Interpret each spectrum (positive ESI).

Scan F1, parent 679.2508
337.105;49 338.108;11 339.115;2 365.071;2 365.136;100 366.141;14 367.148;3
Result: Unknown. Retention time: 11.9 min.

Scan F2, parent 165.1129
79.058;7 80.053;7 83.061;49 [C4H7N2+ (C4H6N2 lost)] 84.067;8 94.067;9 [C6H8N+ (C2H5N3 lost)] 95.061;11 [C5H7N2+ (C3H6N2 lost)] 105.044;6 [C6H5N2+ (C2H8N2 lost)] 106.066;14 [C7H8N+ (CH5N3 lost)] 107.061;17 [C6H7N2+ (C2H6N2 lost)] 108.060;7 108.079;7 [C7H10N+ (CH3N3 lost)] 109.076;14 [C6H9N2+ (C2H4N2 lost)] 121.086;8 122.075;15 123.090;30 [C7H11N2+ (CH2N2 lost)] 124.087;100 [C6H10N3+ (C2H3N lost)] 125.074;14 147.091;28 148.087;81 [C8H10N3+ (NH3 lost)] 149.090;8 163.099;27 165.113;16 [C8H13N4+ (precursor)]
Result: Tentative composition C8H13N4+. Retention time: 12.2 min.

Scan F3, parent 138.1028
80.051;13 [C5H6N+ (C2H6N2 lost)] 94.067;10 95.061;11 [C5H7N2+ (C2H5N lost)] 96.070;13 97.075;18 [C5H9N2+ (C2H3N lost)] 98.070;5 [C4H8N3+ (C3H4 lost)] 105.044;6 106.050;9 109.076;17 [C6H9N2+ (CH3N lost)] 110.085;8 120.079;7 121.077;21 [C7H9N2+ (NH3 lost)] 122.084;22 123.078;25 136.112;9 138.102;100 [C7H12N3+ (precursor)]
Result: The ion is C7H12N3+. Retention time: 12.2 min.

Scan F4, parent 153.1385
83.063;4 96.082;10 [C6H10N+ (C3H7N lost)] 97.078;3 [C5H9N2+ (C4H8 lost)] 98.083;4 108.080;3 [C7H10N+ (C2H7N lost)] 109.076;7 [C6H9N2+ (C3H8 lost)] 110.074;3 111.089;5 124.086;2 125.108;4 [C7H13N2+ (C2H4 lost)] 136.088;3 151.085;3 151.121;4 153.138;100 [C9H17N2+ (precursor)]
Result: The ion is C9H17N2+. Class: Azepanes. Retention time: 12.2 min.

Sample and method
Organism: Homo sapiens
MS platform: maXis
Preparation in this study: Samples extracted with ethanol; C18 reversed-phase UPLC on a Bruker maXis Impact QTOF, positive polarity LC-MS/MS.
Method: C18 RP-UPLC maXis Impact positive mode
Material: oral cavity swab
Clinical group: healthy late preterm infant
MassIVE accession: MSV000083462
